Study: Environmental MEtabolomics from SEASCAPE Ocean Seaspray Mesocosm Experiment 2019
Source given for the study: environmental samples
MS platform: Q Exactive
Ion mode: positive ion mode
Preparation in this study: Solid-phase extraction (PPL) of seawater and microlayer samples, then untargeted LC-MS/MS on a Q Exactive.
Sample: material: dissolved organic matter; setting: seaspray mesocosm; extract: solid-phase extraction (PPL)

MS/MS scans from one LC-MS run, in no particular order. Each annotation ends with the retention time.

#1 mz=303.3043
303.3043  100% <precursor>; 135.1167  72% <C10H15+ (loss of C12H24)>; 121.1010  53% <C9H13+ (loss of C13H26)>; 149.1324  52% <C11H17+ (loss of C11H22)>; 95.0852  32% <C7H11+>; 107.0852  27% <C8H11+ (loss of C14H28)>; 109.1009  25% <C8H13+ (loss of C14H26)>; 163.1479  25% <C12H19+ (loss of C10H20)>; 81.0696  24% <C6H9+>; 93.0696  20% <C7H9+>; 177.1635  16% <C13H21+ (loss of C9H18)>; 123.1166  16% <C9H15+ (loss of C13H24)>; 191.1792  10% <C14H23+ (loss of C8H16)>; 97.1008  9% <C7H13+>; 83.0853  9% <C6H11+>; 205.1945  9% <C15H25+ (loss of C7H14)>; 233.2263  9% <C17H29+ (loss of C5H10)>; 247.2418  8% <C18H31+ (loss of C4H8)>; 219.2102  8% <C16H27+ (loss of C6H12)>; 137.1324  8% <C10H17+ (loss of C12H22)>; 67.0539  7% <C5H7+>; 69.0696  7% <C5H9+>
#2 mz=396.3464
158.1172  100% <C8H16NO2+>; 76.0389  22%; 112.1118  6% <C7H14N+>; 83.0853  6% <C6H11+>; 95.0849  3% <C7H11+>; 383.9971  2%; 385.0024  2%; 109.1006  2% <C8H13+>; 81.0693  2% <C6H9+>
#3 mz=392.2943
392.2945  100% <precursor>; 336.2318  89% <C23H30NO+ (loss of C4H8)>; 280.1693  76% <C19H22NO+ (loss of C8H16)>; 173.1195  5%; 335.2246  4%; 263.1426  2%; 320.2003  2%; 362.2484  2%
#4 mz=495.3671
303.2675  100% <C21H35O+ (loss of C8H16O5)>; 363.2883  44% <C23H39O3+ (loss of C6H12O3)>; 361.2737  39% <C23H37O3+ (loss of C6H14O3)>; 285.2570  38% <C21H33+>; 385.3093  32% <C26H41O2+ (loss of C3H10O4)>; 325.2888  29%; 399.3256  28% <C27H43O2+ (loss of C2H8O4)>; 109.1009  26% <C8H13+>; 367.2985  22% <C26H39O+ (loss of C3H12O5)>; 95.0852  20% <C7H11+>; 259.2414  19% <C19H31+>; 157.0863  19% <C8H13O3+>; 147.1164  18% <C11H15+>; 133.1012  17% <C10H13+>; 159.0793  16% <C11H11O+>; 81.0693  15% <C6H9+>; 395.2961  14%; 159.1166  14% <C12H15+>; 145.1005  14% <C11H13+>; 193.1942  13% <C14H25+>; 353.2831  13%; 97.1004  12% <C7H13+>
#5 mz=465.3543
465.3548  100% <precursor>; 353.2295  12% <C18H34NaO5+ (loss of C8H16)>; 354.2310  1%; 462.1026  1%
#6 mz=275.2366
275.2367  100% <precursor>; 257.2262  68% <C19H29+ (loss of H2O)>; 231.2106  31% <C17H27+ (loss of C2H4O)>; 153.1273  25% <C10H17O+ (loss of C9H14)>; 217.1947  21% <C16H25+ (loss of C3H6O)>; 95.0853  19% <C7H11+ (loss of C12H20O)>; 135.1165  18% <C10H15+ (loss of C9H16O)>; 109.1009  18% <C8H13+ (loss of C11H18O)>; 193.1582  17% <C13H21O+ (loss of C6H10)>; 175.1481  16% <C13H19+ (loss of C6H12O)>; 149.1326  16% <C11H17+ (loss of C8H14O)>; 159.1166  16% <C12H15+ (loss of C7H16O)>; 163.1480  16% <C12H19+ (loss of C7H12O)>; 201.1636  14% <C15H21+ (loss of C4H10O)>; 205.1589  14% <C14H21O+ (loss of C5H10)>; 187.1483  13% <C14H19+ (loss of C5H12O)>; 121.1009  11% <C9H13+ (loss of C10H18O)>; 179.1428  10% <C12H19O+ (loss of C7H12)>; 133.1008  9% <C10H13+ (loss of C9H18O)>; 107.0854  8% <C8H11+ (loss of C11H20O)>; 147.1165  8% <C11H15+ (loss of C8H16O)>; 123.1168  8% <C9H15+ (loss of C10H16O)>
#7 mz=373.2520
373.2521  100% <precursor>; 357.2205  43% <C26H29O+ (loss of CH4)>; 221.0957  21% <C16H13O+ (loss of C11H20)>; 109.1008  17% <C8H13+>; 289.1585  16% <C21H21O+ (loss of C6H12)>; 123.0801  16% <C8H11O+>; 95.0852  14% <C7H11+>; 207.1165  13% <C16H15+ (loss of C11H18O)>; 275.1425  13% <C20H19O+ (loss of C7H14)>; 109.0646  12% <C7H9O+>; 273.1270  12% <C20H17O+ (loss of C7H16)>; 179.0853  11% <C14H11+ (loss of C13H22O)>; 105.0696  11% <C8H9+>; 81.0695  10% <C6H9+>; 193.1007  10% <C15H13+ (loss of C12H20O)>; 137.1321  9% <C10H17+>; 261.1274  9% <C19H17O+ (loss of C8H16)>; 121.1007  8% <C9H13+>; 288.1491  8%; 161.1325  8% <C12H17+>; 69.0696  7% <C5H9+>; 221.1308  7%

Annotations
1 (303.3043): The ion is C22H39+. Retention time: 22.2 min.
Candidates for C22H38 [M+H]+, with the chance of each: CCC=CCC=CCC=CCC=CCCCCCCCCC (in silico) 0.11 | not listed 0.89
2 (396.3464): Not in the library, but it fragments like Leu-C16:0 (CCCCCCCCCCCCCCCC(=O)NC(CC(C)C)C(=O)O) offset by +26.0157 = +C2H2. So [M+H]+ of C24H45NO3. The scaffold is a hypothesis. Retention time: 21.7 min.
3 (392.2943): Likely formula C27H37NO ([M+H]+, ion C27H38NO+). Retention time: 21.7 min.
4 (495.3671): Likely formula C29H50O6 ([M+H]+, ion C29H51O6+). Retention time: 21.9 min.
5 (465.3543): Likely formula C26H50O5 ([M+Na]+, ion C26H50NaO5+). Likely class: Fatty Acyls. Retention time: 21.3 min.
6 (275.2366): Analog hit: 5-hydroxyculmorin | CC1(C)C(O)CCC2(C)C3C(O)CC2(C)C(O)C31 | [M+H-2H2O]+ | delta +56.0626 | +C4H8. That gives C19H31O+. Treat the relationship as a lead only. Retention time: 21.5 min.
7 (373.2520): The ion is best explained as C27H33O+. Retention time: 21.8 min.
